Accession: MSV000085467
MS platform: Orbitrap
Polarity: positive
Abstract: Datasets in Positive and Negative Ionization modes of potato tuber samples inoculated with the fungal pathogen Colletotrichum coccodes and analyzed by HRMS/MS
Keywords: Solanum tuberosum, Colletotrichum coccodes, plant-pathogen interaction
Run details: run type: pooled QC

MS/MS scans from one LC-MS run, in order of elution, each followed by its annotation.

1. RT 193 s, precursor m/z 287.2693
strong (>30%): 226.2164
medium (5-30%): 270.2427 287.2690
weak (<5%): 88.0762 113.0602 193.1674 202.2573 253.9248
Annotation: C16H35N2O2+; most likely C16H34N2O2 as [M+H]+. No structure assigned.
Peaks: m/z 287.2690 C16H35N2O2+ (precursor); m/z 270.2427 C16H32NO2+ loss of NH3; m/z 226.2164 C14H28NO+ loss of C2H7NO

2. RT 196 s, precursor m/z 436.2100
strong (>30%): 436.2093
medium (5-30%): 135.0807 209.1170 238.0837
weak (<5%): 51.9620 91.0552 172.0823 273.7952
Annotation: The ion is C24H31NNaO5+. Another ion of the same compound would help confirm this.
Peaks: m/z 436.2093 C24H31NNaO5+ (precursor); m/z 238.0837 C13H13NNaO2+ loss of C11H18O3; m/z 209.1170 C12H17O3+; m/z 135.0807 C9H11O+; m/z 91.0552 C7H7+

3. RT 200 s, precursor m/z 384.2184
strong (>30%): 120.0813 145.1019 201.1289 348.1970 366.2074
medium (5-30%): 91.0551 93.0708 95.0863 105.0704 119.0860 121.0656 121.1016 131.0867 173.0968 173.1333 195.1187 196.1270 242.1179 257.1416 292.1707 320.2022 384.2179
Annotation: The ion is C23H30NO4+.
Peaks: m/z 384.2179 C23H30NO4+ (precursor); m/z 366.2074 C23H28NO3+ loss of H2O; m/z 348.1970 C23H26NO2+ loss of 2 H2O; m/z 320.2022 C22H26NO+ loss of CH2O2 + H2O; m/z 292.1707 C20H22NO+ loss of C3H8O3; m/z 257.1416 C16H19NO2+•; m/z 242.1179 C15H16NO2+ loss of C8H14O2; m/z 201.1289 C14H17O+ loss of C9H13NO3; m/z 173.1333 C13H17+; m/z 173.0968 C12H13O+; m/z 145.1019 C11H13+; m/z 131.0867 C10H11+; m/z 121.1016 C9H13+; m/z 121.0656 C8H9O+; m/z 120.0813 C8H10N+; m/z 119.0860 C9H11+; m/z 105.0704 C8H9+; m/z 95.0863 C7H11+; m/z 93.0708 C7H9+; m/z 91.0551 C7H7+

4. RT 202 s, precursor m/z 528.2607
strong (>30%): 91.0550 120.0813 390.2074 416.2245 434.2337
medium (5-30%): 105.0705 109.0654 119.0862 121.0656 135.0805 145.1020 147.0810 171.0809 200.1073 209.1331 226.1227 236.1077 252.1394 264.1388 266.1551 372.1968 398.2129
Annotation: C29H38NO8+; most likely C29H37NO8 as [M+H]+. No structure assigned. Likely class: Isoindoles and derivatives.
Peaks: m/z 434.2337 C27H32NO4+ loss of C2H6O4; m/z 416.2245 C27H30NO3+ loss of C2H8O5; m/z 398.2129 C27H28NO2+ loss of C2H10O6; m/z 390.2074 C25H28NO3+ loss of C4H10O5; m/z 266.1551 C18H20NO+; m/z 264.1388 C18H18NO+; m/z 252.1394 C17H18NO+; m/z 236.1077 C16H14NO+; m/z 226.1227 C15H16NO+; m/z 209.1331 C16H17+; m/z 200.1073 C13H14NO+; m/z 171.0809 C12H11O+; m/z 147.0810 C10H11O+; m/z 145.1020 C11H13+; m/z 135.0805 C9H11O+; m/z 121.0656 C8H9O+; m/z 120.0813 C8H10N+; m/z 119.0862 C9H11+; m/z 109.0654 C7H9O+; m/z 105.0705 C8H9+; m/z 91.0550 C7H7+
Ranked candidates for C29H37NO8 [M+H]+: 15% COC(=O)OC12C(=O)NC(Cc3ccccc3)C1C(C)C1(C)OC1C2C=CCC(C)C(=O)C(C)(O)CC=O; 6% Cytochalasin Z19, C=C1C(C)C2C(Cc3ccccc3)NC(=O)C2(OC(=O)OC)C(C=CCC(C)C(=O)C(C)(O)CC=O)C1O; 79% none of these

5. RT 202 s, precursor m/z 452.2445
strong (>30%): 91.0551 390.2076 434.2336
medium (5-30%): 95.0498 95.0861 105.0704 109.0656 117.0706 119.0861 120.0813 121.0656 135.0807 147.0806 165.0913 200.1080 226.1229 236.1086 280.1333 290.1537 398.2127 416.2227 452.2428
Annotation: The ion is C27H34NO5+. Possibly formed in the source.
Peaks: m/z 452.2428 C27H34NO5+ (precursor); m/z 434.2336 C27H32NO4+ loss of H2O; m/z 416.2227 C27H30NO3+ loss of 2 H2O; m/z 398.2127 C27H28NO2+ loss of 3 H2O; m/z 390.2076 C25H28NO3+ loss of C2H6O2; m/z 290.1537 C20H20NO+ loss of C7H14O4; m/z 280.1333 C18H18NO2+ loss of C9H16O3; m/z 236.1086 C16H14NO+; m/z 226.1229 C15H16NO+; m/z 200.1080 C13H14NO+; m/z 165.0913 C10H13O2+; m/z 147.0806 C10H11O+; m/z 135.0807 C9H11O+; m/z 121.0656 C8H9O+; m/z 120.0813 C8H10N+; m/z 119.0861 C9H11+; m/z 117.0706 C9H9+; m/z 109.0656 C7H9O+; m/z 105.0704 C8H9+; m/z 95.0861 C7H11+; m/z 95.0498 C6H7O+; m/z 91.0551 C7H7+

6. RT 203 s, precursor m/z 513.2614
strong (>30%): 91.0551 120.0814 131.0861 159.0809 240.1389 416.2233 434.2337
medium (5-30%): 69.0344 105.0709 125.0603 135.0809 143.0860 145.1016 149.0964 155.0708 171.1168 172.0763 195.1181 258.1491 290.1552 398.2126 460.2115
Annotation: Level 2: Cytochalasine | C28H33NO7 | [M+NH4]+ | CC1CC=CC2C3OC3(C)C(C)C3C(Cc4ccccc4)N=C(O)C23OC(=O)OC=CC(C)(O)C1=O. Class: Cytochalasans.
Peaks: m/z 460.2115 C28H30NO5+ loss of 2 H2O + NH3; m/z 434.2337 C27H32NO4+ loss of CH5NO3; m/z 416.2233 C27H30NO3+ loss of CH7NO4; m/z 398.2126 C27H28NO2+ loss of CH9NO5; m/z 290.1552 C20H20NO+; m/z 258.1491 C16H20NO2+; m/z 240.1389 C16H18NO+; m/z 195.1181 C15H15+; m/z 172.0763 C11H10NO+; m/z 171.1168 C13H15+; m/z 159.0809 C11H11O+; m/z 155.0708 C8H11O3+; m/z 145.1016 C11H13+; m/z 143.0860 C11H11+; m/z 131.0861 C10H11+; m/z 125.0603 C7H9O2+; m/z 120.0814 C8H10N+; m/z 105.0709 C8H9+; m/z 91.0551 C7H7+ benzyl/tropylium; m/z 69.0344 C4H5O+

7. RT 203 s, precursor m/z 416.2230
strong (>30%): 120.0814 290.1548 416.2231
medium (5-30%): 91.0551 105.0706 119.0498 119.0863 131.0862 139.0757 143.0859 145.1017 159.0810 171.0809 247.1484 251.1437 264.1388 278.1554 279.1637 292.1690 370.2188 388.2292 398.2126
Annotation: The ion is C27H30NO3+.
Peaks: m/z 416.2231 C27H30NO3+ (precursor); m/z 398.2126 C27H28NO2+ loss of H2O; m/z 388.2292 C26H30NO2+ loss of CO; m/z 370.2188 C26H28NO+ loss of CH2O2; m/z 292.1690 C20H22NO+ loss of C7H8O2; m/z 290.1548 C20H20NO+ loss of C7H10O2; m/z 279.1637 C19H21NO+•; m/z 278.1554 C19H20NO+ loss of C8H10O2; m/z 264.1388 C18H18NO+ loss of C9H12O2; m/z 251.1437 C18H19O+ loss of C9H11NO2; m/z 247.1484 C19H19+ loss of C8H11NO3; m/z 171.0809 C12H11O+; m/z 159.0810 C11H11O+; m/z 145.1017 C11H13+; m/z 143.0859 C11H11+; m/z 139.0757 C8H11O2+; m/z 131.0862 C10H11+; m/z 120.0814 C8H10N+; m/z 119.0863 C9H11+; m/z 119.0498 C8H7O+; m/z 105.0706 C8H9+; m/z 91.0551 C7H7+

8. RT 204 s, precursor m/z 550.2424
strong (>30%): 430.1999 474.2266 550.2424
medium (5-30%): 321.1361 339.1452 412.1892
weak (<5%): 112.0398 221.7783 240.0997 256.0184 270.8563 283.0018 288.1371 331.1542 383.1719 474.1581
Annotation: C29H37NNaO8+; most likely C29H37NO8 as [M+Na]+. No structure assigned. Likely class: Isoindoles and derivatives.
Peaks: m/z 550.2424 C29H37NNaO8+ (precursor); m/z 383.1719 C19H27O8+ loss of C10H10NNa; m/z 339.1452 C17H23O7+
Ranked candidates for C29H37NO8 [M+Na]+: 41% COC(=O)OC12C(=O)NC(Cc3ccccc3)C1C(C)C1(C)OC1C2C=CCC(C)C(=O)C(C)(O)CC=O; 9% Cytochalasin Z19, C=C1C(C)C2C(Cc3ccccc3)NC(=O)C2(OC(=O)OC)C(C=CCC(C)C(=O)C(C)(O)CC=O)C1O; 50% none of these

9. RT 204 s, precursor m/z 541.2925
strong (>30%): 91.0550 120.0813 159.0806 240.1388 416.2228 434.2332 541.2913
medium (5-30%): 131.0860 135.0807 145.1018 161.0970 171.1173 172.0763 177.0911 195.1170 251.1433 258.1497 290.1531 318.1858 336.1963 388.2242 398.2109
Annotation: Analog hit: Cytochalasine | CC1CC=CC2C3OC3(C)C(C)C3C(Cc4ccccc4)N=C(O)C23OC(=O)OC=CC(C)(O)C1=O | [M+NH4]+ | delta +28.0313 | +C2H4. Ion C30H41N2O7+, neutral C30H37NO7. The scaffold is a hypothesis.
Peaks: m/z 541.2913 C30H41N2O7+ (precursor); m/z 434.2332 C27H32NO4+ loss of C3H9NO3; m/z 416.2228 C27H30NO3+ loss of C3H11NO4; m/z 398.2109 C27H28NO2+ loss of C3H13NO5; m/z 388.2242 C23H32O5+•; m/z 336.1963 C22H26NO2+; m/z 318.1858 C22H24NO+; m/z 290.1531 C20H20NO+; m/z 258.1497 C16H20NO2+; m/z 251.1433 C18H19O+; m/z 240.1388 C16H18NO+; m/z 195.1170 C15H15+; m/z 172.0763 C11H10NO+; m/z 171.1173 C13H15+; m/z 159.0806 C11H11O+; m/z 145.1018 C11H13+; m/z 131.0860 C10H11+; m/z 120.0813 C8H10N+; m/z 91.0550 C7H7+

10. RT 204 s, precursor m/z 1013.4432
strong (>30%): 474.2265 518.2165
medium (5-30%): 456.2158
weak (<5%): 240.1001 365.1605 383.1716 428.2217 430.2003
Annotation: The ion is C56H66N2NaO14+.

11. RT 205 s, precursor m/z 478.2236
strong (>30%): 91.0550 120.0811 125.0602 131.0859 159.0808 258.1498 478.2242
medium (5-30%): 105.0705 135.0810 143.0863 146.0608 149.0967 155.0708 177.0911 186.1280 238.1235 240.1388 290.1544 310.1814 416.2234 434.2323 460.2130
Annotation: The ion is C28H32NO6+.
Peaks: m/z 478.2242 C28H32NO6+ (precursor); m/z 460.2130 C28H30NO5+ loss of H2O; m/z 434.2323 C27H32NO4+ loss of CO2; m/z 416.2234 C27H30NO3+ loss of CH2O3; m/z 310.1814 C20H24NO2+ loss of C8H8O4; m/z 290.1544 C20H20NO+ loss of C8H12O5; m/z 258.1498 C16H20NO2+; m/z 240.1388 C16H18NO+; m/z 238.1235 C16H16NO+; m/z 186.1280 C13H16N+; m/z 177.0911 C11H13O2+; m/z 159.0808 C11H11O+; m/z 155.0708 C8H11O3+; m/z 149.0967 C10H13O+; m/z 146.0608 C9H8NO+; m/z 143.0863 C11H11+; m/z 135.0810 C9H11O+; m/z 131.0859 C10H11+; m/z 125.0602 C7H9O2+; m/z 120.0811 C8H10N+; m/z 105.0705 C8H9+; m/z 91.0550 C7H7+

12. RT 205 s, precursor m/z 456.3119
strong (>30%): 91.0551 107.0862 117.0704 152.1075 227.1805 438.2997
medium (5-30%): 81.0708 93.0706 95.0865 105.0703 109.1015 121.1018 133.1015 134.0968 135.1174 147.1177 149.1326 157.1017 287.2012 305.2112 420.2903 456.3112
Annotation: The ion is C28H42NO4+.
Peaks: m/z 456.3112 C28H42NO4+ (precursor); m/z 438.2997 C28H40NO3+ loss of H2O; m/z 420.2903 C28H38NO2+ loss of 2 H2O; m/z 305.2112 C19H29O3+ loss of C9H13NO; m/z 287.2012 C19H27O2+ loss of C9H15NO2; m/z 227.1805 C17H23+; m/z 157.1017 C12H13+; m/z 152.1075 C9H14NO+; m/z 149.1326 C11H17+; m/z 147.1177 C11H15+; m/z 135.1174 C10H15+; m/z 134.0968 C9H12N+; m/z 133.1015 C10H13+; m/z 121.1018 C9H13+; m/z 117.0704 C9H9+; m/z 109.1015 C8H13+; m/z 107.0862 C8H11+; m/z 105.0703 C8H9+; m/z 95.0865 C7H11+; m/z 93.0706 C7H9+; m/z 91.0551 C7H7+; m/z 81.0708 C6H9+
